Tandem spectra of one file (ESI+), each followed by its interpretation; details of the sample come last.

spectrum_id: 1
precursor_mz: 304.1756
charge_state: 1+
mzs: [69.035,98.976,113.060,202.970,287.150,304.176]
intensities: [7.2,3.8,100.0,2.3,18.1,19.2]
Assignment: C14H26NO6+; most likely C14H22O6 as [M+NH4]+. No structure assigned. Estimated probability 0.97. Elutes at 18.4 min.
Peak formulas, by exact mass: 304.176 C14H26NO6+ precursor; 287.150 C14H23O6+ (loss of NH3); 113.060 C6H9O2+ (loss of C8H17NO4)
Structure candidates for C14H22O6 [M+NH4]+, most likely first: C=C(C)C(=O)OCCOCCOCCOC(=O)C(=C)C, p=0.55; not listed, p=0.45

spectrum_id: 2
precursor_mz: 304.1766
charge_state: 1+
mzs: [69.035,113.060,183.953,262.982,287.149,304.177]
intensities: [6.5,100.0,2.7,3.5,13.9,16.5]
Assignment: C14H26NO6+; most likely C14H22O6 as [M+NH4]+. No structure assigned. Estimated probability 0.97. Elutes at 15.7 min.
Peak formulas, by exact mass: 304.177 C14H26NO6+ precursor; 287.149 C14H23O6+ (loss of NH3); 113.060 C6H9O2+ (loss of C8H17NO4)
Structure candidates for C14H22O6 [M+NH4]+, most likely first: C=C(C)C(=O)OCCOCCOCCOC(=O)C(=C)C, p=0.55; not listed, p=0.45

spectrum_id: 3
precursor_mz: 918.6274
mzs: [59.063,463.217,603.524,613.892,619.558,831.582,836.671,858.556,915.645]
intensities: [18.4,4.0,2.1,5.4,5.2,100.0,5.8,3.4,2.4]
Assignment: No confident match or formula. Elutes at 13.7 min.

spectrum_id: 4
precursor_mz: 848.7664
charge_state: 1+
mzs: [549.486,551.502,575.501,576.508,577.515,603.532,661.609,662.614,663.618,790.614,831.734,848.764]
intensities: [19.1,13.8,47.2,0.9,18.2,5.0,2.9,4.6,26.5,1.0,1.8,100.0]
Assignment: The ion is C53H102NO6+. Estimated probability 1.00. Elutes at 14.8 min.
Peak formulas, by exact mass: 848.764 C53H102NO6+ precursor; 662.614 C42H80NO4+ (loss of C11H22O2); 661.609 C43H81O4+ (loss of C10H21NO2); 603.532 C39H71O4+; 577.515 C37H69O4+; 575.501 C37H67O4+; 551.502 C35H67O4+; 549.486 C35H65O4+

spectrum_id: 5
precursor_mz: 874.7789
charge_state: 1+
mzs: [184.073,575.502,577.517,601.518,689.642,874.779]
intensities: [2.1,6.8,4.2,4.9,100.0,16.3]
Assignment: C55H104NO6+; most likely C55H100O6 as [M+NH4]+. No structure assigned. Likely class: Glycerolipids. Estimated probability 0.95. Elutes at 17.1 min.
Peak formulas, by exact mass: 874.779 C55H104NO6+ precursor; 689.642 C45H85O4+ (loss of C10H19NO2); 601.518 C39H69O4+; 577.517 C37H69O4+; 575.502 C37H67O4+

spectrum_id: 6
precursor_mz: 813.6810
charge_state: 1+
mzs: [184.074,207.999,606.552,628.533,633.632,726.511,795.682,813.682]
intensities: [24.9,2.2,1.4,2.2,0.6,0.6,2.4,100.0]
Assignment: Lipid: SM 42:2;O2 (C47H93N2O6P, [M+H]+). Elutes at 16.0 min.
Peak formulas, by exact mass: 813.682 C47H94N2O6P+ precursor; 184.074 C5H15NO4P+

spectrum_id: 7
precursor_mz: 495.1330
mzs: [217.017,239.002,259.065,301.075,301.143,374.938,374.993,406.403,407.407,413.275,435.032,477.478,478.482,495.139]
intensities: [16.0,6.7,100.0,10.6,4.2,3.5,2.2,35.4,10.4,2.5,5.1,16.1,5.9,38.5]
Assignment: Unknown. Elutes at 14.0 min.

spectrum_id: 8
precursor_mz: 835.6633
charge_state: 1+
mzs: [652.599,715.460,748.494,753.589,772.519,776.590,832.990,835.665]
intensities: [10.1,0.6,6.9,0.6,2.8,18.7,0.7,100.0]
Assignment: Lipid SM 42:2;O2 (C47H93N2O6P, [M+Na]+); chains and positions are not fixed. Estimated probability 0.94. Elutes at 15.0 min.
Peak formulas, by exact mass: 835.665 C47H93N2NaO6P+ precursor; 776.590 C44H84NNaO6P+ (loss of C3H9N)

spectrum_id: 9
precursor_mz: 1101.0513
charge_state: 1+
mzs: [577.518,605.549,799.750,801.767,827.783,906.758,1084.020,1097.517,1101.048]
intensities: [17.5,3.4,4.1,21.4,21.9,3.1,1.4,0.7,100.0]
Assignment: Ion formula probably C71H138NO6+. Elutes at 13.1 min.
Peak formulas, by exact mass: 1101.048 C71H138NO6+ precursor; 1084.020 C71H135O6+ (loss of NH3); 827.783 C55H103O4+; 801.767 C53H101O4+; 799.750 C53H99O4+

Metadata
Sample origin: Mus musculus
Study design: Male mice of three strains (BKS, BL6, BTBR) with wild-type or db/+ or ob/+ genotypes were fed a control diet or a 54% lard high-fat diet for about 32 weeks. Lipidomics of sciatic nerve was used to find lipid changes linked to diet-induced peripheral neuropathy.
Time: 36 weeks of age
Material: sciatic nerve
Method: QTOF positive mode
Strain: BKS (C57BLKS/J)
Treatment: high-fat diet (54% kcal lard)
Genotype: db/+ heterozygote
Data set: Metabolomics Workbench ST000780 - GNPS - High fat diet and sciatic nerves functions
